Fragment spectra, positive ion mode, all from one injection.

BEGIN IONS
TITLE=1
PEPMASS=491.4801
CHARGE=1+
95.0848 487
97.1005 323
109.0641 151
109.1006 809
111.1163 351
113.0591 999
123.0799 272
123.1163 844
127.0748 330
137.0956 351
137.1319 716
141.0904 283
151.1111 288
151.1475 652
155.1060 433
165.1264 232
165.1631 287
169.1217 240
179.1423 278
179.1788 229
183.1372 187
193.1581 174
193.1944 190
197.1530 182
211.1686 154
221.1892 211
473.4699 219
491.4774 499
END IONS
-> Tentative composition C33H63O2+. RT = 58.3 min.
Annotated peaks: 95.0848 C7H11+ | 97.1005 C7H13+ | 109.0641 C7H9O+ | 109.1006 C8H13+ | 111.1163 C8H15+ | 113.0591 C6H9O2+ | 123.0799 C8H11O+ | 123.1163 C9H15+ | 127.0748 C7H11O2+ | 137.0956 C9H13O+ | 137.1319 C10H17+ | 141.0904 C8H13O2+ | 151.1111 C10H15O+ | 151.1475 C11H19+ | 155.1060 C9H15O2+ | 165.1264 C11H17O+ | 165.1631 C12H21+ | 169.1217 C10H17O2+ | 179.1423 C12H19O+ | 179.1788 C13H23+ | 183.1372 C11H19O2+ | 193.1581 C13H21O+ | 193.1944 C14H25+ | 197.1530 C12H21O2+ | 211.1686 C13H23O2+ | 221.1892 C15H25O+ | 473.4699 C33H61O+ (loss of H2O) | 491.4774 C33H63O2+ (precursor)

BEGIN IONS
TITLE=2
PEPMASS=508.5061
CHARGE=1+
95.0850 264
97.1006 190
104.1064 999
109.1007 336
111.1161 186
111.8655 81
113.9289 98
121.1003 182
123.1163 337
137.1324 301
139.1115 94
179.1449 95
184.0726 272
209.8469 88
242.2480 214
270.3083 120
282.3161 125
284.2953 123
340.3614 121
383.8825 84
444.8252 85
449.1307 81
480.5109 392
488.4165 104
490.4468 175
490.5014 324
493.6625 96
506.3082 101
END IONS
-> Ion formula C33H66NO2+; adduct and structure open. RT = 58.4 min.
Annotated peaks: 95.0850 C7H11+ | 97.1006 C7H13+ | 104.1064 C5H14NO+ | 109.1007 C8H13+ | 111.1161 C8H15+ | 121.1003 C9H13+ | 123.1163 C9H15+ | 137.1324 C10H17+ | 139.1115 C9H15O+ | 242.2480 C15H32NO+ | 480.5109 C32H66NO+ (loss of CO)

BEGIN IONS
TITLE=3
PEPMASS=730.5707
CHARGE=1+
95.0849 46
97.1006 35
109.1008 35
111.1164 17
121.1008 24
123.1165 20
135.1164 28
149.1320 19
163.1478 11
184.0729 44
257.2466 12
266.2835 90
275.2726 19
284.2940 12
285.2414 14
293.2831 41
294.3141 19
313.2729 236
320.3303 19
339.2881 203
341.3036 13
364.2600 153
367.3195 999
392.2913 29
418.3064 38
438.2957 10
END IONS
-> Ion formula C41H81NO7P+; adduct and structure open. RT = 60.9 min.
Annotated peaks: 95.0849 C7H11+ | 184.0729 C5H15NO4P+ | 266.2835 C18H36N+ | 293.2831 C20H37O+ | 313.2729 C19H37O3+ | 339.2881 C21H39O3+ | 364.2600 C18H39NO4P+ | 367.3195 C23H43O3+

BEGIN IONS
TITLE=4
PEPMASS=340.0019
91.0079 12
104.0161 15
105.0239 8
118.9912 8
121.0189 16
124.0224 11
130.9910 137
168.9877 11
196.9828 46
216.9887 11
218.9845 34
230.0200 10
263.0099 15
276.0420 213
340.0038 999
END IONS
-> No confident match or formula. RT = 57.1 min

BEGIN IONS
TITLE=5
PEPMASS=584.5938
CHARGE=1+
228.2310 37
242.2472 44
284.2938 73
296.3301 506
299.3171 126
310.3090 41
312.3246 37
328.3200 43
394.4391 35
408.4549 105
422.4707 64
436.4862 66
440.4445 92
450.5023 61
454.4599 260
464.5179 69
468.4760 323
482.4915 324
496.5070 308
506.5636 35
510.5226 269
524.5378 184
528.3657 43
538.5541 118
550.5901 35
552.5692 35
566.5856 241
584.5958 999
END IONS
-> Tentative composition C37H78NO3+. RT = 58.2 min.
Annotated peaks: 228.2310 C14H30NO+ | 242.2472 C15H32NO+ | 284.2938 C18H38NO+ | 296.3301 C20H42N+ | 310.3090 C20H40NO+ | 312.3246 C20H42NO+ | 328.3200 C20H42NO2+ | 394.4391 C27H56N+ (loss of C10H22O3) | 408.4549 C28H58N+ (loss of C9H20O3) | 422.4707 C29H60N+ (loss of C8H18O3) | 436.4862 C30H62N+ (loss of C7H16O3) | 440.4445 C28H58NO2+ (loss of C9H20O) | 450.5023 C31H64N+ (loss of C6H14O3) | 454.4599 C29H60NO2+ (loss of C8H18O) | 464.5179 C32H66N+ (loss of C5H12O3) | 468.4760 C30H62NO2+ (loss of C7H16O) | 482.4915 C31H64NO2+ (loss of C6H14O) | 496.5070 C32H66NO2+ (loss of C5H12O) | 506.5636 C35H72N+ (loss of C2H6O3) | 510.5226 C33H68NO2+ (loss of C4H10O) | 524.5378 C34H70NO2+ (loss of C3H8O) | 538.5541 C35H72NO2+ (loss of C2H6O) | 552.5692 C36H74NO2+ (loss of CH4O) | 566.5856 C37H76NO2+ (loss of H2O) | 584.5958 C37H78NO3+ (precursor)

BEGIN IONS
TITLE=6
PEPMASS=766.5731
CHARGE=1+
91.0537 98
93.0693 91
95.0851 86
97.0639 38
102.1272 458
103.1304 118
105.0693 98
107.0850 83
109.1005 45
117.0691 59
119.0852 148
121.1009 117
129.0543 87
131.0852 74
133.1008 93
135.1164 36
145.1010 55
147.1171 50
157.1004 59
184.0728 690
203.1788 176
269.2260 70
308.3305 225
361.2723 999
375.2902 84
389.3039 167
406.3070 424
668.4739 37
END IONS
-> Level 3: PC O-36:5 | C44H80NO7P | [M+H]+. RT = 60.6 min.
Annotated peaks: 91.0537 C7H7+ | 93.0693 C7H9+ | 95.0851 C7H11+ | 102.1272 C6H16N+ | 105.0693 C8H9+ | 107.0850 C8H11+ | 109.1005 C8H13+ | 117.0691 C9H9+ | 119.0852 C9H11+ | 121.1009 C9H13+ | 129.0543 C6H9O3+ | 131.0852 C10H11+ | 133.1008 C10H13+ | 145.1010 C11H13+ | 147.1171 C11H15+ | 157.1004 C12H13+ | 184.0728 C5H15NO4P+ | 203.1788 C15H23+ | 269.2260 C20H29+ | 308.3305 C21H42N+ | 361.2723 C23H37O3+ | 389.3039 C25H41O3+

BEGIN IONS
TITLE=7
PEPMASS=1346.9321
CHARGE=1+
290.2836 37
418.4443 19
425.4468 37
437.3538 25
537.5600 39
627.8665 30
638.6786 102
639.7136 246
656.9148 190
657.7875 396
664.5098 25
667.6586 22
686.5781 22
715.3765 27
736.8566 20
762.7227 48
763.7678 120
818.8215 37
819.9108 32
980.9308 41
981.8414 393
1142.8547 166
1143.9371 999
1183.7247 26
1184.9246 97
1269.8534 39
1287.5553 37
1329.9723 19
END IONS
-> Unassigned. RT = 59.4 min

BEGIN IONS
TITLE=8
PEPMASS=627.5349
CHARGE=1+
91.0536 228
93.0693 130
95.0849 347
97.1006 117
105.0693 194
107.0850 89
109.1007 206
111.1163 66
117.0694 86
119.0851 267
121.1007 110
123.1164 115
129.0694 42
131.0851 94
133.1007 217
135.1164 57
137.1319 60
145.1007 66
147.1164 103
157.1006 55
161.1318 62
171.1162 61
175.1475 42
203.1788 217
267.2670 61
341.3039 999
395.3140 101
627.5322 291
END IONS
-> Likely formula C41H72O5 ([M+H-H2O]+, ion C41H71O4+). RT = 57.3 min.
Annotated peaks: 91.0536 C7H7+ | 93.0693 C7H9+ | 95.0849 C7H11+ | 97.1006 C7H13+ | 105.0693 C8H9+ | 107.0850 C8H11+ | 109.1007 C8H13+ | 111.1163 C8H15+ | 117.0694 C9H9+ | 119.0851 C9H11+ | 121.1007 C9H13+ | 123.1164 C9H15+ | 129.0694 C10H9+ | 131.0851 C10H11+ | 133.1007 C10H13+ | 135.1164 C10H15+ | 137.1319 C10H17+ | 145.1007 C11H13+ | 147.1164 C11H15+ | 157.1006 C12H13+ | 161.1318 C12H17+ | 171.1162 C13H15+ | 175.1475 C13H19+ | 203.1788 C15H23+ | 267.2670 C18H35O+ | 341.3039 C21H41O3+ | 395.3140 C24H43O4+ | 627.5322 C41H71O4+ (precursor)

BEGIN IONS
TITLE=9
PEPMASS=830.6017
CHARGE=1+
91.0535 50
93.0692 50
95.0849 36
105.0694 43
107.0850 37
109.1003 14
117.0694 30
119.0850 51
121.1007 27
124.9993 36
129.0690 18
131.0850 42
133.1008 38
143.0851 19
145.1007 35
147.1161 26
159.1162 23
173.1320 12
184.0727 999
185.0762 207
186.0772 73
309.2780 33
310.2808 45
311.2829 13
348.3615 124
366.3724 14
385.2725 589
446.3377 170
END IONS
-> Ion formula C49H85NO7P+; adduct and structure open. RT = 61.1 min.
Annotated peaks: 91.0535 C7H7+ | 93.0692 C7H9+ | 105.0694 C8H9+ | 119.0850 C9H11+ | 131.0850 C10H11+ | 184.0727 C5H15NO4P+ | 348.3615 C24H46N+ | 385.2725 C25H37O3+ | 446.3377 C24H49NO4P+

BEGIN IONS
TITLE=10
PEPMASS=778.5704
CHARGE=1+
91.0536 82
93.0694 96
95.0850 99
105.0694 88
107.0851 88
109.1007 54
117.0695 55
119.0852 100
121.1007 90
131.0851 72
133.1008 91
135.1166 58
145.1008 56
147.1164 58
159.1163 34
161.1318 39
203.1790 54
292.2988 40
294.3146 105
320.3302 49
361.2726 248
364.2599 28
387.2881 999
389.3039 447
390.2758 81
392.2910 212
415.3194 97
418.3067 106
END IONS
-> Ion formula C45H81NO7P+; adduct and structure open. Likely class: Glycerophospholipids. RT = 58.8 min.
Annotated peaks: 91.0536 C7H7+ | 93.0694 C7H9+ | 95.0850 C7H11+ | 105.0694 C8H9+ | 107.0851 C8H11+ | 109.1007 C8H13+ | 117.0695 C9H9+ | 119.0852 C9H11+ | 121.1007 C9H13+ | 131.0851 C10H11+ | 133.1008 C10H13+ | 135.1166 C10H15+ | 145.1008 C11H13+ | 147.1164 C11H15+ | 203.1790 C15H23+ | 294.3146 C20H40N+ | 320.3302 C22H42N+ | 361.2726 C23H37O3+ | 387.2881 C25H39O3+ | 389.3039 C25H41O3+ | 392.2910 C20H43NO4P+ | 415.3194 C27H43O3+ | 418.3067 C22H45NO4P+

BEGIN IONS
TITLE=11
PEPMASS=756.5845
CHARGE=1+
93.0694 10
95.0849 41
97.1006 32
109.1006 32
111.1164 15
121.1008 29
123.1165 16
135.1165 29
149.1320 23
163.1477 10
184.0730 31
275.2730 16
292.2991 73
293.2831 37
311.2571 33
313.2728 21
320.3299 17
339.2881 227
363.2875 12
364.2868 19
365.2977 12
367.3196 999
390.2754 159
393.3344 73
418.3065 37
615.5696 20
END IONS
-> Ion formula C43H83NO7P+; adduct and structure open. RT = 61.3 min.
Annotated peaks: 95.0849 C7H11+ | 292.2991 C20H38N+ | 339.2881 C21H39O3+ | 367.3196 C23H43O3+ | 390.2754 C20H41NO4P+ | 393.3344 C25H45O3+

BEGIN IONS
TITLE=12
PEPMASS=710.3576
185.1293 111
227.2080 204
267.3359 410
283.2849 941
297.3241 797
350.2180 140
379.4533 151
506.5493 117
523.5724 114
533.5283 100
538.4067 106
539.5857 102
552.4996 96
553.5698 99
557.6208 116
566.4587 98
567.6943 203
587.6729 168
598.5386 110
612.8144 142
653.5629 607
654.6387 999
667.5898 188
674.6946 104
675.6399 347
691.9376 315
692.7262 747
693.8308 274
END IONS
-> No annotation. RT = 57.3 min

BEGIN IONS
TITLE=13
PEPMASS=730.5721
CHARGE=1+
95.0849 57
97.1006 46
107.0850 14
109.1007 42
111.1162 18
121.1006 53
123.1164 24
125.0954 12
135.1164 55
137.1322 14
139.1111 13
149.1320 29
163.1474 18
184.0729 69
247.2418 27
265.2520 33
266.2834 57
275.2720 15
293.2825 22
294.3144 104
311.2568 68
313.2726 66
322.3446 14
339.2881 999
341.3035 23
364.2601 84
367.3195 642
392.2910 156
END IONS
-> Ion formula C41H81NO7P+; adduct and structure open. RT = 61.9 min.
Annotated peaks: 95.0849 C7H11+ | 97.1006 C7H13+ | 109.1007 C8H13+ | 121.1006 C9H13+ | 135.1164 C10H15+ | 184.0729 C5H15NO4P+ | 266.2834 C18H36N+ | 294.3144 C20H40N+ | 311.2568 C19H35O3+ | 313.2726 C19H37O3+ | 339.2881 C21H39O3+ | 364.2601 C18H39NO4P+ | 367.3195 C23H43O3+ | 392.2910 C20H43NO4P+

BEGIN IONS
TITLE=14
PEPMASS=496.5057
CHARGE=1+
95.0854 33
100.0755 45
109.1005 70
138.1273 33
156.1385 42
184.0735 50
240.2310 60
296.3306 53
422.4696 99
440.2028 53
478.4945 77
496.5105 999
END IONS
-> C32H66NO2+ fits the precursor and fragments; [M+H]+ of C32H65NO2. Structure not assigned. RT = 58.4 min.
Annotated peaks: 95.0854 C7H11+ | 100.0755 C5H10NO+ | 109.1005 C8H13+ | 138.1273 C9H16N+ | 156.1385 C9H18NO+ | 240.2310 C15H30NO+ | 296.3306 C20H42N+ | 422.4696 C29H60N+ (loss of C3H6O2) | 478.4945 C32H64NO+ (loss of H2O) | 496.5105 C32H66NO2+ (precursor)

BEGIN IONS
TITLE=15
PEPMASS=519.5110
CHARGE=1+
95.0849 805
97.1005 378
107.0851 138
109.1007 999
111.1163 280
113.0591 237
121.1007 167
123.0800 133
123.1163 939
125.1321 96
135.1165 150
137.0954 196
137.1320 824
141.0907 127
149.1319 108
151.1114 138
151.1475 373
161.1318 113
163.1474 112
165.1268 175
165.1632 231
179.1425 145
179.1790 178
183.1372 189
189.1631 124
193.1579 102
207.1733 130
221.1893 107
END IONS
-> Tentative composition C35H67O2+. RT = 61.2 min.
Annotated peaks: 95.0849 C7H11+ | 97.1005 C7H13+ | 107.0851 C8H11+ | 109.1007 C8H13+ | 111.1163 C8H15+ | 113.0591 C6H9O2+ | 121.1007 C9H13+ | 123.0800 C8H11O+ | 123.1163 C9H15+ | 125.1321 C9H17+ | 135.1165 C10H15+ | 137.0954 C9H13O+ | 137.1320 C10H17+ | 141.0907 C8H13O2+ | 149.1319 C11H17+ | 151.1114 C10H15O+ | 151.1475 C11H19+ | 161.1318 C12H17+ | 163.1474 C12H19+ | 165.1268 C11H17O+ | 165.1632 C12H21+ | 179.1425 C12H19O+ | 179.1790 C13H23+ | 183.1372 C11H19O2+ | 189.1631 C14H21+ | 193.1579 C13H21O+ | 207.1733 C14H23O+ | 221.1893 C15H25O+

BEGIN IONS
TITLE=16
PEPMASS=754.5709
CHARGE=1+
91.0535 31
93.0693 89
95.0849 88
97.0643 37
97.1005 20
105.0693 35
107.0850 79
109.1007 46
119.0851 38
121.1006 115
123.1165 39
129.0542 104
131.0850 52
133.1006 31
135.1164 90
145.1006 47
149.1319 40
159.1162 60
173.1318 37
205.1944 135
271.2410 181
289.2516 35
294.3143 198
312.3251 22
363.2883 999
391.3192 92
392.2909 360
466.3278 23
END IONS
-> Ion formula C43H81NO7P+; adduct and structure open. RT = 61.1 min.
Annotated peaks: 93.0693 C7H9+ | 95.0849 C7H11+ | 107.0850 C8H11+ | 109.1007 C8H13+ | 121.1006 C9H13+ | 129.0542 C6H9O3+ | 131.0850 C10H11+ | 135.1164 C10H15+ | 145.1006 C11H13+ | 149.1319 C11H17+ | 159.1162 C12H15+ | 205.1944 C15H25+ | 271.2410 C20H31+ | 294.3143 C20H40N+ | 363.2883 C23H39O3+ | 391.3192 C25H43O3+ | 392.2909 C20H43NO4P+

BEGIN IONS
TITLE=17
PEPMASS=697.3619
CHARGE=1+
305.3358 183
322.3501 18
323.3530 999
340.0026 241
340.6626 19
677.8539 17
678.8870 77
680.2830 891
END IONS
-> No confident match or formula. RT = 59.9 min

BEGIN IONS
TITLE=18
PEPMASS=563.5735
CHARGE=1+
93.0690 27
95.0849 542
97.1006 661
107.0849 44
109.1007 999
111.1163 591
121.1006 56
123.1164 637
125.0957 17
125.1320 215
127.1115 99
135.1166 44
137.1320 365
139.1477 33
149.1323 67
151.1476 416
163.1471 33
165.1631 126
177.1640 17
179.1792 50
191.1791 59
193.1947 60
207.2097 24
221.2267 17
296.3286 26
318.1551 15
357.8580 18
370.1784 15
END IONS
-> Ion formula C38H75O2+; adduct and structure open. RT = 58.2 min.
Annotated peaks: 95.0849 C7H11+ | 97.1006 C7H13+ | 107.0849 C8H11+ | 109.1007 C8H13+ | 111.1163 C8H15+ | 121.1006 C9H13+ | 123.1164 C9H15+ | 125.1320 C9H17+ | 127.1115 C8H15O+ | 135.1166 C10H15+ | 137.1320 C10H17+ | 149.1323 C11H17+ | 151.1476 C11H19+ | 165.1631 C12H21+ | 179.1792 C13H23+ | 191.1791 C14H23+ | 193.1947 C14H25+

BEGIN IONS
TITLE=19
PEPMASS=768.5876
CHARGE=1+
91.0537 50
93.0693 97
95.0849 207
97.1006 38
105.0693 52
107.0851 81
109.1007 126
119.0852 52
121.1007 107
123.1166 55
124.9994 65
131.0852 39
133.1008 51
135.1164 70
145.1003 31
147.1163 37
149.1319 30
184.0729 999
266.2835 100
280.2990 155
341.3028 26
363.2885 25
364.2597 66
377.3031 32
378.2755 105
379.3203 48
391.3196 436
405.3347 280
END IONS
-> Lipid: PC O-36:4 (C44H82NO7P, [M+H]+). RT = 61.1 min.
Annotated peaks: 91.0537 C7H7+ | 93.0693 C7H9+ | 95.0849 C7H11+ | 105.0693 C8H9+ | 107.0851 C8H11+ | 109.1007 C8H13+ | 119.0852 C9H11+ | 121.1007 C9H13+ | 123.1166 C9H15+ | 124.9994 C2H6O4P+ | 133.1008 C10H13+ | 135.1164 C10H15+ | 184.0729 C5H15NO4P+ | 266.2835 C18H36N+ | 280.2990 C19H38N+ | 364.2597 C18H39NO4P+ | 378.2755 C19H41NO4P+ | 379.3203 C24H43O3+ | 391.3196 C25H43O3+ | 405.3347 C26H45O3+

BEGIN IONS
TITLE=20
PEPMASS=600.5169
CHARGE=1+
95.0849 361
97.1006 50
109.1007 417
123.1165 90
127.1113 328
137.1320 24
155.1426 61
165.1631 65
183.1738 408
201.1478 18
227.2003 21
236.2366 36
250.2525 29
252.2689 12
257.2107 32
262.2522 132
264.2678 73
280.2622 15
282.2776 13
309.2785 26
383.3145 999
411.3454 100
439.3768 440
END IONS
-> Level 3: TG 32:0 | C35H66O6 | [M+NH4]+. RT = 60.7 min.
Annotated peaks: 95.0849 C7H11+ | 97.1006 C7H13+ | 109.1007 C8H13+ | 123.1165 C9H15+ | 127.1113 C8H15O+ | 155.1426 C10H19O+ | 165.1631 C12H21+ | 183.1738 C12H23O+ | 262.2522 C18H32N+ | 264.2678 C18H34N+ | 383.3145 C23H43O4+ | 411.3454 C25H47O4+ (loss of C10H23NO2) | 439.3768 C27H51O4+ (loss of C8H19NO2)

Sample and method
Source: Homo sapiens
Instrument: LTQ Orbitrap Velos
Preparation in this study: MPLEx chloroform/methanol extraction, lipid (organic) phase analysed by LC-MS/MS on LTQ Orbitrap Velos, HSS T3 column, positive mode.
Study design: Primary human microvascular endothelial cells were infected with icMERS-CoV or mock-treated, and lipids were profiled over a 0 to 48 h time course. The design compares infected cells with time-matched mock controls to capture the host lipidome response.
This injection: material: primary human microvascular endothelial cells; treatment: mock infection; extract: MPLEx chloroform phase (lipids); method: lipidomics, positive mode, HSS T3 column, LTQ Orbitrap Velos; time: 36 h
Data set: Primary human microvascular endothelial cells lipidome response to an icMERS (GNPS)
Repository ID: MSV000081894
